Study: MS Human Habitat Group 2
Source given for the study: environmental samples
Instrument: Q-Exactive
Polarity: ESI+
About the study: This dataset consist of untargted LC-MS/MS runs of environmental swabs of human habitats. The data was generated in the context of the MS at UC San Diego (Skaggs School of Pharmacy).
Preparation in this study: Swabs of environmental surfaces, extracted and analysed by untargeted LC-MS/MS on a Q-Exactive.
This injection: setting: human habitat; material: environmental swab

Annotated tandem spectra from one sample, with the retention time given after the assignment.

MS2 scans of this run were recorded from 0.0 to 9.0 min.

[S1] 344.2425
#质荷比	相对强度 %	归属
309.2054	100	C18H29O4+
223.1327	94
99.0445	77	C5H7O2+
291.1949	70	C18H27O3+
205.1223	66
93.0704	58	C7H9+
107.0859	47	C8H11+
313.1062	43
284.2580	42
125.0962	41	C8H13O+
127.1119	40	C8H15O+
81.0705	40	C6H9+
95.0860	38	C7H11+
155.0702	37	C8H11O3+
155.1088	36
109.0650	32	C7H9O+
133.1012	31	C10H13+
163.1118	31	C11H15O+
Call: The ion is C18H34NO5+. tR 3.7 min.

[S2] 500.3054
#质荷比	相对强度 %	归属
85.0290	100	C4H5O2+
145.0495	69	C6H9O4+
127.0391	43	C6H7O3+
97.0288	25	C5H5O2+
163.0602	14	C6H11O5+
99.0445	11	C5H7O2+
109.0287	9	C6H5O2+
91.0395	7	C3H7O3+
146.0528	6
117.0549	5	C5H9O3+
86.0322	5
125.0963	4
107.0859	4
89.0602	3
447.3459	3
109.0652	3
81.0341	3
128.0425	3
Call: Likely formula C22H42O11 ([M+NH4]+, ion C22H46NO11+). tR 3.8 min.

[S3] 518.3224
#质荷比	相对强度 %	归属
184.0733	100	C5H15NO4P+
104.1074	51	C5H14NO+
86.0970	16	C5H12N+
518.3232	10	C26H49NO7P+ precursor
125.0000	7	C2H6O4P+
185.0767	6
500.3131	4
105.1107	3
95.0859	2
501.3182	2
81.0704	2
125.0961	2
109.1016	1
107.0859	1
335.2583	1
93.0704	1
121.1014	1
Call: LPC 18:3, C26H48NO7P, [M+H]+; lysophosphatidylcholine by its class-specific fragments. tR 4.9 min.

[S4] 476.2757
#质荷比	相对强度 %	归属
335.2577	100	C21H35O3+
81.0704	30	C6H9+
95.0860	27	C7H11+
336.2608	25
107.0858	25	C8H11+
93.0703	24	C7H9+
125.0962	22	C8H13O+
109.1015	19	C8H13+
121.1013	16	C9H13+
119.0858	15	C9H11+
227.1272	14	C12H19O4+
133.1012	14	C10H13+
304.2634	14	C20H34NO+
135.1167	13	C10H15+
105.0702	12	C8H9+
97.1016	12	C7H13+
79.0548	12	C6H7+
189.1145	11	C12H15NO+•
Call: Lipid: LPE 18:3 (C23H42NO7P, [M+H]+). The chain is known only by its carbons and double bonds. tR 4.9 min.

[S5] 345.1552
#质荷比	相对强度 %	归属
155.0702	100	C8H11O3+
173.0808	75	C8H13O4+
345.1546	66	C16H25O8+ precursor
217.1069	37	C10H17O5+
111.0443	21	C6H7O2+
83.0497	11	C5H7O+
156.0734	9
174.0842	8
129.0547	7	C6H9O3+
127.0754	6	C7H11O2+
101.0601	6	C5H9O2+
218.1103	5
83.0861	4	C6H11+
137.0598	4	C8H9O2+
95.0860	4
107.0859	4
111.0808	4
109.1015	4
Call: The ion is C16H25O8+. tR 3.8 min.

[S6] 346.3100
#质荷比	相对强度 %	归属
346.3101	100	C23H40NO+ precursor
91.0547	59	C7H7+
254.2475	27	C16H32NO+
256.2631	12	C16H34NO+
119.0857	7	C9H11+
255.2509	6
92.0580	3
240.2680	2
95.0859	2
227.1998	1
81.0704	1
265.2153	1
109.1013	1
293.2111	1
93.0702	1
107.0859	1
125.0960	1
238.2532	1
Call: The ion is C23H40NO+. tR 4.7 min.

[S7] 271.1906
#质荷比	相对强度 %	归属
93.0704	100	C7H9+
81.0704	50	C6H9+
95.0861	46	C7H11+
212.2009	44
109.1015	40	C8H13+
91.0547	36	C7H7+
107.0859	32	C8H11+
101.0601	30	C5H9O2+
141.0910	30	C8H13O2+
111.0808	28	C7H11O+
133.1013	26	C10H13+
183.0832	24
83.0862	24	C6H11+
85.0654	24	C5H9O+
119.0859	24	C9H11+
211.0786	23
95.0497	22	C6H7O+
105.0703	21	C8H9+
Call: Likely formula C15H26O4 ([M+H]+, ion C15H27O4+). tR 4.0 min.

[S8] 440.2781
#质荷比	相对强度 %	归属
184.0733	100	C5H15NO4P+
104.1074	85	C5H14NO+
86.0970	16	C5H12N+
440.2766	16	C20H43NO7P+ precursor
89.0602	10	C4H9O2+
109.1015	10	C8H13+
133.1012	10	C10H13+
125.0963	10	C8H13O+
107.0858	9	C8H11+
97.1016	9	C7H13+
81.0705	7	C6H9+
151.1116	7	C10H15O+
95.0860	7	C7H11+
133.0860	7	C6H13O3+
99.0445	7	C5H7O2+
422.2662	7	C20H41NO6P+
125.0000	6	C2H6O4P+
93.0703	6	C7H9+
Call: [M+H]+ of LPC 12:0, C20H42NO7P (rule-based lipid annotation). tR 4.4 min.

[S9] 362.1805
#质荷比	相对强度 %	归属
345.1541	100	C16H25O8+
155.0701	54	C8H11O3+
173.0808	41	C8H13O4+
167.0702	32	C9H11O3+
217.1069	25	C10H17O5+
346.1574	23
111.0443	8	C6H7O2+
156.0737	5
174.0842	4
83.0496	4
91.0546	3
83.0861	3
218.1102	3
101.0601	3
347.1595	3
95.0860	2
127.0754	2
199.0959	2
Call: Likely formula C16H24O8 ([M+NH4]+, ion C16H28NO8+). tR 3.8 min.
Possible structures for C16H24O8 [M+NH4]+ (probability): 1,4,11,14-tetraoxacycloicosane-5,10,15,20-tetrone, O=C1CCCCC(=O)OCCOC(=O)CCCCC(=O)OCCO1 0.20 | CC1CC(=O)OC(C)CC(=O)OC(C)CC(=O)OC(C)CC(=O)O1 0.05 | none of these 0.75

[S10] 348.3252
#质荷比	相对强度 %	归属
348.3258	100	C23H42NO+ precursor
91.0547	33	C7H7+
117.0701	21	C9H9+
136.1121	20	C9H14N+
211.2055	9	C14H27O+
83.0861	7	C6H11+
97.1016	6	C7H13+
240.2685	5	C16H34N+
212.2375	5	C14H30N+
119.0858	5	C9H11+
256.2635	5	C16H34NO+
212.2092	4
92.0581	3
95.0860	3	C7H11+
111.1171	3	C8H15+
135.0806	2	C9H11O+
118.0734	2
214.2530	2	C14H32N+
Call: The ion is C23H42NO+. Class: Benzene and substituted derivatives. tR 5.0 min.
Possible structures for C23H42NO [M]+ (probability): CCCCCCCCCCCC(O)CC[N+](C)(C)Cc1ccccc1 (in silico) 0.07 | CCCCCCCCCCCCC(O)C[N+](C)(C)Cc1ccccc1 (in silico) 0.03 | none of these 0.90

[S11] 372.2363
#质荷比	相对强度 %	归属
167.1066	100	C10H15O2+
107.0859	58	C8H11+
189.1119	18	C9H17O4+
125.0963	17	C8H13O+
168.1100	14
355.2204	13
326.2326	13	C18H32NO4+
95.0870	13
354.2272	12	C19H32NO5+
93.0704	12	C7H9+
121.1014	12	C9H13+
149.0961	11	C10H13O+
81.0705	11	C6H9+
109.1015	11	C8H13+
344.2426	9	C18H34NO5+
97.1016	9	C7H13+
111.0807	8	C7H11O+
173.0811	8	C8H13O4+
Call: The ion is C19H34NO6+. tR 4.4 min.

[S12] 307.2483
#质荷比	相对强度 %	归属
89.0602	100	C4H9O2+
245.0694	48
133.0860	33	C6H13O3+
291.1954	31
263.0800	29
125.0962	27	C8H13O+
97.1016	24	C7H13+
107.0859	21	C8H11+
227.0589	20
81.0705	18	C6H9+
95.0859	18	C7H11+
195.1225	15	C8H19O5+
93.0704	14	C7H9+
83.0861	13	C6H11+
109.1015	13	C8H13+
123.0806	12	C8H11O+
273.1844	11
189.1146	11
Call: Likely formula C16H34O5 ([M+H]+, ion C16H35O5+). tR 4.8 min.
Possible structures for C16H34O5 [M+H]+ (probability): CCCCCCCCOCCOCCOCCOCCO 0.34 | none of these 0.66

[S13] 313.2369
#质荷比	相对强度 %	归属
109.1014	100	C8H13+
277.2157	88	C18H29O2+
212.2007	85
81.0704	78	C6H9+
95.0860	71	C7H11+
93.0703	70	C7H9+
149.0596	67	C9H9O2+
173.1195	61
107.0858	60	C8H11+
125.0961	54	C8H13O+
295.2266	54	C18H31O3+
121.1013	48	C9H13+
283.0961	44
135.1168	44	C10H15+
139.1116	43	C9H15O+
97.1016	42	C7H13+
111.0808	42	C7H11O+
123.0806	41	C8H11O+
Call: The ion is C18H33O4+. tR 3.8 min.

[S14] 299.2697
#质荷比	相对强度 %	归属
99.0921	100	C5H11N2+
100.0760	61	C5H10NO+
240.2319	53	C15H30NO+
117.1024	22	C5H13N2O+
271.2740	17	C16H35N2O+
299.2694	10	C17H35N2O2+ precursor
241.2354	9
104.0709	9	C4H10NO2+
254.2475	6	C16H32NO+
95.0859	5	C7H11+
272.2774	4
104.1073	4	C5H14NO+
101.0793	4
86.0969	3
109.1015	3
81.0705	3
281.2587	3
86.0605	3
Call: Likely formula C17H34N2O2 ([M+H]+, ion C17H35N2O2+). tR 5.1 min.
Possible structures for C17H34N2O2 [M+H]+ (probability): CCCCCCCCCCCC(=O)NCCCN(C)C=O (in silico) 0.08 | CCCCCCCCCCCC(=O)NCCCCNC=O (in silico) 0.03 | none of these 0.89

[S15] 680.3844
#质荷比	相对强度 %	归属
227.1275	100	C12H19O4+
189.1120	70	C9H17O4+
125.0962	69	C8H13O+
97.1016	38	C7H13+
475.2540	36	C23H39O10+
415.2322	30	C21H35O8+
457.2421	23	C23H37O9+
107.0859	22	C8H11+
245.1423	22	C15H19NO2+•
121.1014	19	C9H13+
149.0981	17
627.3372	17	C32H51O12+
167.1066	16	C10H15O2+
228.1310	16
185.1173	15	C10H17O3+
645.3467	14	C32H53O13+
83.0861	13	C6H11+
171.1021	13	C9H15O3+
Call: The ion is C32H58NO14+. tR 4.5 min.

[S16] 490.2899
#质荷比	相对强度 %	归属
104.1074	100	C5H14NO+
431.2165	58	C19H37NaO7P+
490.2911	21	C22H46NNaO7P+ precursor
146.9817	21	C2H5NaO4P+
432.2200	14
86.0970	14	C5H12N+
285.2422	12	C17H33O3+
105.1105	6
107.0858	5
95.0860	4
125.0961	4
109.1014	4
81.0704	3
93.0703	3
109.0650	3
121.1014	3
97.1015	3
149.0960	2
Call: [M+Na]+ of C22H46NO7P. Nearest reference: LPC 14:0; the fit is partial. (lysophosphatidylcholine). tR 4.9 min.

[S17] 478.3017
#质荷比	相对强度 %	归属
245.1380	100	C12H21O5+
255.1587	66	C14H23O4+
227.1275	60	C12H19O4+
273.1691	60	C14H25O5+
125.0962	59	C8H13O+
443.2644	55	C23H39O8+
189.1121	51	C9H17O4+
217.1467	44	C14H19NO+•
135.1168	33	C10H15+
425.2529	29	C23H37O7+
107.0858	29	C8H11+
153.1272	26	C10H17O+
97.1016	25	C7H13+
444.2669	20
93.0704	20	C7H9+
99.0446	17	C5H7O2+
95.0860	17	C7H11+
109.1015	16	C8H13+
Call: The ion is C23H44NO9+. Class: Glycerolipids. tR 4.4 min.

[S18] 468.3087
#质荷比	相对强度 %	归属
184.0733	100	C5H15NO4P+
104.1074	78	C5H14NO+
468.3085	18	C22H47NO7P+ precursor
86.0970	16	C5H12N+
89.0602	15	C4H9O2+
133.0860	11	C6H13O3+
450.2978	7	C22H45NO6P+
185.0768	6
124.9999	6	C2H6O4P+
95.0859	5	C7H11+
177.1122	5	C8H17O4+
105.1106	5
81.0705	4	C6H9+
297.2423	4
283.1749	4
109.1014	4
97.1016	3
107.0858	3
Call: lysophosphatidylcholine; LPC 14:0; C22H46NO7P; [M+H]+. tR 5.0 min.

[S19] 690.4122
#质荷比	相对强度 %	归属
227.1274	100	C12H19O4+
184.0733	82	C5H15NO4P+
89.0602	73
125.0962	66	C8H13O+
189.1120	60	C9H17O4+
133.0875	55
97.1016	36	C7H13+
107.0859	33	C8H11+
109.1015	27	C8H13+
95.0860	27	C7H11+
397.2217	25
81.0704	23	C6H9+
133.1028	22
121.1013	21	C9H13+
415.2323	20
93.0703	20	C7H9+
83.0861	19	C6H11+
87.0446	17	C4H7O2+
Call: phosphatidylcholine; PC 30:8; C38H60NO8P; [M+H]+. Sum composition; the individual chains are not resolved. tR 5.0 min.

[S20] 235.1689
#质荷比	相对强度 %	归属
217.1586	100	C15H21O+
235.1691	99	C15H23O2+ precursor
137.0961	40	C9H13O+
151.1117	38	C10H15O+
81.0705	37	C6H9+
173.1324	28	C13H17+
127.1119	26	C8H15O+
133.1011	24	C10H13+
95.0859	23	C7H11+
199.1481	22	C15H19+
175.1481	20	C13H19+
218.1619	19
159.1168	18	C12H15+
123.1169	17	C9H15+
107.0859	16	C8H11+
109.0651	15	C7H9O+
119.0857	15	C9H11+
189.1635	13	C14H21+
Call: Likely formula C15H22O2 ([M+H]+, ion C15H23O2+). tR 4.4 min.
Possible structures for C15H22O2 [M+H]+ (probability): Valerenic acid, CC(=CC1CCC(C)C2CCC(C)=C12)C(=O)O 0.23 | none of these 0.77

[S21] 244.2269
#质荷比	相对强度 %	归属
244.2270	100	C14H30NO2+ precursor
227.2004	94	C14H27O2+
95.0860	39	C7H11+
226.2201	29
109.1015	26	C8H13+
85.1017	23	C6H13+
228.2039	17
97.1026	16
83.0860	15	C6H11+
81.0704	15	C6H9+
125.0978	13
183.1744	12	C12H23O+
133.0131	11
189.1120	10
123.1172	9	C9H15+
107.0860	6	C8H11+
226.1824	6
227.1797	6
Call: The ion is C14H30NO2+. Class: Organonitrogen compounds. tR 5.0 min.
